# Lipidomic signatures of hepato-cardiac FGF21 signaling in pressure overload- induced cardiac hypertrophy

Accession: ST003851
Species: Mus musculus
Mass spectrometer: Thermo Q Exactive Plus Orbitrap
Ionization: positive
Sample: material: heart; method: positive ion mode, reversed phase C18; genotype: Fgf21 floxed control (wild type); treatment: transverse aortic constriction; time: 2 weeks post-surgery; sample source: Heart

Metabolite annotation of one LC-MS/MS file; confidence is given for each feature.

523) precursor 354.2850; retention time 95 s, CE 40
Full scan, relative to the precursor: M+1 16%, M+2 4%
strong (>30%): 59.0500 [C3H7O+] 103.0757 [C5H11O2+]
medium (5-30%): 57.0708 [C4H9+] 87.0446 [C4H7O2+]
weak (<5%): 55.0551 56.0502 66.9894 83.0861 88.1125 89.0602 98.0970 163.1328 283.2652 315.9065
Interpretation: C17H40NO6+; most likely C17H36O6 as [M+NH4]+. No structure assigned. Likely class: Organooxygen compounds.
Ranked candidates for C17H36O6 [M+NH4]+: CCCCOCCOCCOCOCCOCCOCCCC (28%) | something else (72%)

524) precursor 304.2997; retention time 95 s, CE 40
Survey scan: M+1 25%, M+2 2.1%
strong (>30%): 91.0547 [C7H7+] 304.2988 [C21H38N+ precursor]
medium (5-30%): 58.0659 [C3H8N+] 212.2376 [C14H30N+ (loss of C7H8)]
weak (<5%): 60.9126
Interpretation: Benzododecinium, CCCCCCCCCCCC[N+](C)(C)Cc1ccccc1 or a close isomer (C21H38N, [M]+).
Ranked candidates for C21H38N [M]+: Benzododecinium, CCCCCCCCCCCC[N+](C)(C)Cc1ccccc1 (97%) | something else (3%)

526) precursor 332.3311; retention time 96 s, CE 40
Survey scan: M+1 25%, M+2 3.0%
strong (>30%): 91.0547 [C7H7+] 119.0856 [C9H11+] 332.3303 [C23H42N+ precursor]
medium (5-30%): 58.0660 [C3H8N+] 212.2369 [C14H30N+ (loss of C9H12)] 240.2679 [C16H34N+ (loss of C7H8)]
weak (<5%): 117.0700 [C9H9+]
Interpretation: Best ion formula, uncertain: C23H42N+.
Ranked candidates for C23H42N [M]+: dodecyl-[(4-ethylphenyl)methyl]-dimethylazanium, CCCCCCCCCCCC[N+](C)(C)Cc1ccc(CC)cc1 (27%) | Benzyl-dimethyl-tetradecylammonium, CCCCCCCCCCCCCC[N+](C)(C)Cc1ccccc1 (8%) | dodecyl-dimethyl-(1-phenylpropan-2-yl)azanium, CCCCCCCCCCCC[N+](C)(C)C(C)Cc1ccccc1 (6%) | something else (59%)

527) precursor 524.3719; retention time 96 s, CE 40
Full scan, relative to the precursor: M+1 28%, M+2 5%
strong (>30%): 184.0731
medium (5-30%): 60.0816 [C3H10N+] 86.0970 [C5H12N+] 124.9999 [C2H6O4P+]
weak (<5%): 71.0737 98.9846 104.1071 524.3696 [C26H55NO7P+ precursor]
Interpretation: [M+H]+ of LPC 18:0, C26H54NO7P (rule-based lipid annotation).

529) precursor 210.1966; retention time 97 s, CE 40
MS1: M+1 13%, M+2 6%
strong (>30%): 139.1229 [C8H15N2+ (loss of C4H9N)] 167.1543 [C10H19N2+ (loss of C2H5N)]
medium (5-30%): 70.0658 [C4H8N+ (loss of C8H16N2)] 72.0815 [C4H10N+ (loss of C8H14N2)] 96.0810 [C6H10N+ (loss of C6H14N2)] 97.0766 [C5H9N2+ (loss of C7H15N)] 98.0969 [C6H12N+ (loss of C6H12N2)] 100.1124 [C6H14N+ (loss of C6H10N2)] 111.0922 [C6H11N2+ (loss of C6H13N)] 122.0966 [C8H12N+ (loss of C4H12N2)] 125.1075 [C7H13N2+ (loss of C5H11N)] 192.1019 210.1978 [C12H24N3+ precursor]
weak (<5%): 58.0660 97.0829 124.1125 126.1290 168.0642
Interpretation: Ion formula C12H24N3+; adduct and structure open.

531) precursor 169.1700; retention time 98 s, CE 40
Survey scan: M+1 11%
strong (>30%): 124.1121 [C8H14N+ (loss of C2H7N)] 126.1277 [C8H16N+ (loss of C2H5N)] 169.1697 [C10H21N2+ precursor]
medium (5-30%): 72.0815 [C4H10N+ (loss of C6H11N)] 84.0813 [C5H10N+ (loss of C5H11N)] 96.0812 [C6H10N+ (loss of C4H11N)] 98.0968 [C6H12N+ (loss of C4H9N)] 125.1073 [C7H13N2+ (loss of C3H8)] 139.1228 [C8H15N2+ (loss of C2H6)] 167.1540
weak (<5%): 70.0659 81.0705 95.0736 109.0649 140.1305
Interpretation: C10H21N2+; most likely C10H20N2 as [M+H]+. No structure assigned.

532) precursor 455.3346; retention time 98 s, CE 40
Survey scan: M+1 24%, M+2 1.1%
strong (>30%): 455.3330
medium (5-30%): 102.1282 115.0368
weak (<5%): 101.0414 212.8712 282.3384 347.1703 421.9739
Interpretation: Unassigned.

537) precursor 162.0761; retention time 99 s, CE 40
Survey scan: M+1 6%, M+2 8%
strong (>30%): 73.0291 [C3H5O2+ (loss of C3H7NO2)] 116.0707 [C5H10NO2+ (loss of CH2O2)]
medium (5-30%): 70.0659 [C4H8N+ (loss of C2H4O4)] 162.0760 [C6H12NO4+ precursor]
weak (<5%): 72.0453 100.0761 121.1007 144.0652
Interpretation: Ion formula C6H12NO4+; adduct and structure open.

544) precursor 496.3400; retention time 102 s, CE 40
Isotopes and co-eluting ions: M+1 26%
strong (>30%): 86.0969 [C5H12N+] 104.1072 [C5H14NO+] 184.0730 496.3372 [C24H51NO7P+ precursor]
medium (5-30%): 60.0816 [C3H10N+] 71.0736 124.9998 [C2H6O4P+] 478.3311 [C24H49NO6P+ (loss of H2O)]
weak (<5%): 57.0708 [C4H9+] 89.0601 98.9844 133.0861 283.1748 313.2732
Interpretation: LPC 16:0, C24H50NO7P, [M+H]+; lysophosphatidylcholine by its class-specific fragments.

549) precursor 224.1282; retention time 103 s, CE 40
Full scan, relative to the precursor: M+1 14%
strong (>30%): 93.0703 [C7H9+ (loss of C5H9NO3)] 165.0544 [C9H9O3+ (loss of C3H9N)] 224.1276 [C12H18NO3+ precursor]
medium (5-30%): 53.0395 [C4H5+ (loss of C8H13NO3)] 58.0660 [C3H8N+ (loss of C9H10O3)] 60.0816 [C3H10N+ (loss of C9H8O3)] 79.0548 [C6H7+ (loss of C6H11NO3)] 91.0547 [C7H7+ (loss of C5H11NO3)] 119.0492 [C8H7O+ (loss of C4H11NO2)] 121.0648 [C8H9O+ (loss of C4H9NO2)]
weak (<5%): 95.0496 [C6H7O+ (loss of C6H11NO2)] 103.0543
Interpretation: Ion formula C12H18NO3+; adduct and structure open.
Ranked candidates for C12H18NO3 [M]+: tyrosine betaine, C[N+](C)(C)C(Cc1ccc(O)cc1)C(=O)O (10%) | C[N+](C)(C)CC(OC(=O)O)c1ccccc1 (in silico) (5%) | something else (85%)

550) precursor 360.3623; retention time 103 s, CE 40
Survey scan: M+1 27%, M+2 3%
strong (>30%): 91.0547 [C7H7+] 119.0856 [C9H11+] 360.3615 [C25H46N+ precursor]
medium (5-30%): 58.0660 [C3H8N+] 240.2681 [C16H34N+ (loss of C9H12)] 268.2993 [C18H38N+ (loss of C7H8)]
weak (<5%): 88.1126 117.0699 [C9H9+]
Interpretation: Ion formula C25H46N+; adduct and structure open. Likely class: Benzene and substituted derivatives.

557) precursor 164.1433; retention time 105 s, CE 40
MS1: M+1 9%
strong (>30%): 164.1431 [C11H18N+ precursor]
medium (5-30%): 149.1197 [C10H15N+•]
weak (<5%): 106.0372 113.0312 119.0856 [C9H11+ (loss of C2H7N)] 127.9740 135.1040 [C9H13N+•] 136.1122 [C9H14N+ (loss of C2H4)] 148.1115 [C10H14N+ (loss of CH4)]
Interpretation: C11H18N+; most likely C11H17N as [M+H]+. No structure assigned.

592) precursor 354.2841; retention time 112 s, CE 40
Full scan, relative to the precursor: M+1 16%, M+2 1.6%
strong (>30%): 59.0500 [C3H7O+] 103.0756 [C5H11O2+]
medium (5-30%): 55.0550 [C4H7+] 57.0707 [C4H9+] 69.0705 [C5H9+] 83.0861 [C6H11+] 87.0445 [C4H7O2+] 95.0860 [C7H11+] 119.0704 [C5H11O3+]
weak (<5%): 67.0549 81.0704 [C6H9+] 88.1125 89.0603 97.1016 [C7H13+] 109.1015 319.2979
Interpretation: C17H40NO6+; most likely C17H36O6 as [M+NH4]+. No structure assigned.
Ranked candidates for C17H36O6 [M+NH4]+: CCCCOCCOCCOCOCCOCCOCCCC (28%) | something else (72%)

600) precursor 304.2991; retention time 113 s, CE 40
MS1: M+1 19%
strong (>30%): 91.0547 [C7H7+] 304.2990 [C21H38N+ precursor]
medium (5-30%): 58.0659 [C3H8N+] 212.2369 [C14H30N+ (loss of C7H8)]
weak (<5%): 80.0500 119.0855 [C9H11+ (loss of C12H27N)] 181.9078 266.8958
Interpretation: Benzododecinium, CCCCCCCCCCCC[N+](C)(C)Cc1ccccc1 or a close isomer (C21H38N, [M]+). Likely class: Benzene and substituted derivatives.
Ranked candidates for C21H38N [M]+: Benzododecinium, CCCCCCCCCCCC[N+](C)(C)Cc1ccccc1 (97%) | something else (3%)

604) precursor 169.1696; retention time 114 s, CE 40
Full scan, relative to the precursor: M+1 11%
strong (>30%): 124.1121 [C8H14N+ (loss of C2H7N)] 126.1277 [C8H16N+ (loss of C2H5N)] 169.1696 [C10H21N2+ precursor]
medium (5-30%): 72.0814 [C4H10N+ (loss of C6H11N)] 84.0813 [C5H10N+ (loss of C5H11N)] 96.0811 [C6H10N+ (loss of C4H11N)] 98.0968 [C6H12N+ (loss of C4H9N)] 125.1073 [C7H13N2+ (loss of C3H8)] 139.1227 [C8H15N2+ (loss of C2H6)] 167.1540
weak (<5%): 70.0658 81.0704 95.0733 109.0650 140.1304
Interpretation: C10H21N2+; most likely C10H20N2 as [M+H]+. No structure assigned.

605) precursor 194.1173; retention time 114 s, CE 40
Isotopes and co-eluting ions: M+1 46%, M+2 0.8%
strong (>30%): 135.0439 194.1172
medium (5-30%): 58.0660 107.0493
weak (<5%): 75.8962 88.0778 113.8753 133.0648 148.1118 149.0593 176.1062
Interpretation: Unassigned.

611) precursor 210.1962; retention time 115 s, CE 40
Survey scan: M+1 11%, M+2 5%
strong (>30%): 139.1228 [C8H15N2+ (loss of C4H9N)] 167.1537 [C10H19N2+ (loss of C2H5N)]
medium (5-30%): 70.0657 [C4H8N+ (loss of C8H16N2)] 72.0813 [C4H10N+ (loss of C8H14N2)] 96.0809 [C6H10N+ (loss of C6H14N2)] 97.0763 [C5H9N2+ (loss of C7H15N)] 98.0968 [C6H12N+ (loss of C6H12N2)] 100.1122 [C6H14N+ (loss of C6H10N2)] 110.0964 [C7H12N+ (loss of C5H12N2)] 111.0919 [C6H11N2+ (loss of C6H13N)] 125.1072 [C7H13N2+ (loss of C5H11N)] 192.1014 210.1964 [C12H24N3+ precursor]
weak (<5%): 165.1385 [C10H17N2+ (loss of C2H7N)]
Interpretation: Ion formula C12H24N3+; adduct and structure open.

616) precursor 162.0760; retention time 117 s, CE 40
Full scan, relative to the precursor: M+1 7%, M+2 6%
strong (>30%): 73.0291 [C3H5O2+ (loss of C3H7NO2)] 116.0707 [C5H10NO2+ (loss of CH2O2)]
medium (5-30%): 70.0659 [C4H8N+ (loss of C2H4O4)] 162.0757 [C6H12NO4+ precursor]
weak (<5%): 72.0452 100.0761 144.0657
Interpretation: Ion formula C6H12NO4+; adduct and structure open.

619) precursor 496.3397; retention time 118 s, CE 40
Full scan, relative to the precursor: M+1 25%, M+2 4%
strong (>30%): 86.0970 [C5H12N+] 104.1072 [C5H14NO+] 124.9999 [C2H6O4P+] 184.0730 496.3373 [C24H51NO7P+ precursor]
medium (5-30%): 57.0706 [C4H9+] 60.0816 [C3H10N+] 71.0737 89.0602 98.9847 [H4O4P+] 133.0857 283.1747 456.0742 478.3300 [C24H49NO6P+ (loss of H2O)]
weak (<5%): 63.9436 83.0872 244.1934 313.2734 [C19H37O3+ (loss of C5H14NO4P)]
Interpretation: Lipid: LPC 16:0 (C24H50NO7P, [M+H]+).

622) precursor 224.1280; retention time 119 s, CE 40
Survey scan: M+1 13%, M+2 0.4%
strong (>30%): 93.0703 [C7H9+ (loss of C5H9NO3)] 165.0544 [C9H9O3+ (loss of C3H9N)] 224.1276 [C12H18NO3+ precursor]
medium (5-30%): 58.0660 [C3H8N+ (loss of C9H10O3)] 60.0816 [C3H10N+ (loss of C9H8O3)] 79.0548 [C6H7+ (loss of C6H11NO3)] 91.0547 [C7H7+ (loss of C5H11NO3)] 119.0493 [C8H7O+ (loss of C4H11NO2)] 121.0648 [C8H9O+ (loss of C4H9NO2)]
weak (<5%): 53.0395 [C4H5+ (loss of C8H13NO3)] 95.0492 103.0544 [C8H7+ (loss of C4H11NO3)]
Interpretation: Ion formula C12H18NO3+; adduct and structure open.
Ranked candidates for C12H18NO3 [M]+: tyrosine betaine, C[N+](C)(C)C(Cc1ccc(O)cc1)C(=O)O (10%) | C[N+](C)(C)CC(OC(=O)O)c1ccccc1 (in silico) (5%) | something else (85%)
